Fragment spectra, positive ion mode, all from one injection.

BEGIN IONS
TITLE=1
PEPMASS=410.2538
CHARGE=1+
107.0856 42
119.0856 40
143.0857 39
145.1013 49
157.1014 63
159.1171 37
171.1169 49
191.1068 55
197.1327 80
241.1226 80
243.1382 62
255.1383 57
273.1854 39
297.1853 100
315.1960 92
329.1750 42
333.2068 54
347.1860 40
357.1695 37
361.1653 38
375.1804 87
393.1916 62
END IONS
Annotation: C22H36NO6+; most likely C22H32O6 as [M+NH4]+. No structure assigned. tR 463 s.
Peak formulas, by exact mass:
  347.1860 C20H27O5+
  333.2068 C20H29O4+
  329.1750 C20H25O4+
  315.1960 C20H27O3+
  297.1853 C20H25O2+
  273.1854 C18H25O2+
  197.1327 C15H17+
  191.1068 C12H15O2+
  171.1169 C13H15+
  159.1171 C12H15+
  157.1014 C12H13+
  145.1013 C11H13+
  143.0857 C11H11+
  119.0856 C9H11+
  107.0856 C8H11+

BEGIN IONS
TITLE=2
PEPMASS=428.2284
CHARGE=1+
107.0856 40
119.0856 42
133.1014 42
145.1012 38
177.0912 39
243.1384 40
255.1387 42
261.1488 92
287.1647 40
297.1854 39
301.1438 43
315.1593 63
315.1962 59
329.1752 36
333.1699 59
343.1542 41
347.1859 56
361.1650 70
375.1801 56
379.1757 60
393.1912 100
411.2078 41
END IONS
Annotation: C21H34NO8+; most likely C21H30O8 as [M+NH4]+. No structure assigned. tR 464 s.
Peak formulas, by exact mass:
  393.1912 C21H29O7+
  379.1757 C20H27O7+
  375.1801 C21H27O6+
  361.1650 C20H25O6+
  347.1859 C20H27O5+
  343.1542 C20H23O5+
  333.1699 C19H25O5+
  329.1752 C20H25O4+
  315.1962 C20H27O3+
  315.1593 C19H23O4+
  301.1438 C18H21O4+
  297.1854 C20H25O2+
  287.1647 C18H23O3+
  261.1488 C16H21O3+
  177.0912 C11H13O2+
  145.1012 C11H13+
  133.1014 C10H13+
  119.0856 C9H11+
  107.0856 C8H11+

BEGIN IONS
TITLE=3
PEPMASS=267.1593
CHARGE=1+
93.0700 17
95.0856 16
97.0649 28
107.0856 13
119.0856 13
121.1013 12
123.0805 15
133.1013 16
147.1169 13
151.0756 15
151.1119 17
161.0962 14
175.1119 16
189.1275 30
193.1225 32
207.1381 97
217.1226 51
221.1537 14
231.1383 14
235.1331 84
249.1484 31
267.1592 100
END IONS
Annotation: Composition C15H23O4+; not identified further. tR 465 s.
Peak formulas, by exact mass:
  267.1592 C15H23O4+ precursor
  249.1484 C15H21O3+
  235.1331 C14H19O3+
  231.1383 C15H19O2+
  221.1537 C14H21O2+
  217.1226 C14H17O2+
  207.1381 C13H19O2+
  193.1225 C12H17O2+
  189.1275 C13H17O+
  175.1119 C12H15O+
  161.0962 C11H13O+
  151.1119 C10H15O+
  151.0756 C9H11O2+
  147.1169 C11H15+
  133.1013 C10H13+
  123.0805 C8H11O+
  121.1013 C9H13+
  119.0856 C9H11+
  107.0856 C8H11+
  97.0649 C6H9O+
  95.0856 C7H11+
  93.0700 C7H9+

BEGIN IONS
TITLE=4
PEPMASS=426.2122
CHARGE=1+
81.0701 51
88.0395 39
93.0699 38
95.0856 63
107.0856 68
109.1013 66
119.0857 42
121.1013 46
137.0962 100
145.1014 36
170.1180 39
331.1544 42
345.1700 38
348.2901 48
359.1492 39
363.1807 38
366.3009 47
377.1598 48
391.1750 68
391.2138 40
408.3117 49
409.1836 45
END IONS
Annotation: Composition C21H32NO8+; not identified further. tR 465 s.
Peak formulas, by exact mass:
  391.1750 C21H27O7+
  377.1598 C20H25O7+
  363.1807 C20H27O6+
  359.1492 C20H23O6+
  345.1700 C20H25O5+
  331.1544 C19H23O5+
  170.1180 C9H16NO2+
  145.1014 C11H13+
  137.0962 C9H13O+
  121.1013 C9H13+
  119.0857 C9H11+
  109.1013 C8H13+
  107.0856 C8H11+
  95.0856 C7H11+
  93.0699 C7H9+
  81.0701 C6H9+

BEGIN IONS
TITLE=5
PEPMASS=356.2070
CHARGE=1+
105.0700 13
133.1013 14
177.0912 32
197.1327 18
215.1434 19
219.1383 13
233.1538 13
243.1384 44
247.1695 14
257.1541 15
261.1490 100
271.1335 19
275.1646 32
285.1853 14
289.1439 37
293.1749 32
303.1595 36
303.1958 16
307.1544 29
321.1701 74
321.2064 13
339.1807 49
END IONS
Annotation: C18H30NO6+; most likely C18H26O6 as [M+NH4]+. No structure assigned. tR 466 s.
Peak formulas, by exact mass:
  339.1807 C18H27O6+
  321.1701 C18H25O5+
  307.1544 C17H23O5+
  303.1595 C18H23O4+
  293.1749 C17H25O4+
  289.1439 C17H21O4+
  275.1646 C17H23O3+
  271.1335 C17H19O3+
  261.1490 C16H21O3+
  257.1541 C17H21O2+
  247.1695 C16H23O2+
  243.1384 C16H19O2+
  233.1538 C15H21O2+
  219.1383 C14H19O2+
  215.1434 C15H19O+
  197.1327 C15H17+
  177.0912 C11H13O2+
  133.1013 C10H13+
  105.0700 C8H9+

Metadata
Source given for the study: environmental samples
Mass spectrometer: Q Exactive
Preparation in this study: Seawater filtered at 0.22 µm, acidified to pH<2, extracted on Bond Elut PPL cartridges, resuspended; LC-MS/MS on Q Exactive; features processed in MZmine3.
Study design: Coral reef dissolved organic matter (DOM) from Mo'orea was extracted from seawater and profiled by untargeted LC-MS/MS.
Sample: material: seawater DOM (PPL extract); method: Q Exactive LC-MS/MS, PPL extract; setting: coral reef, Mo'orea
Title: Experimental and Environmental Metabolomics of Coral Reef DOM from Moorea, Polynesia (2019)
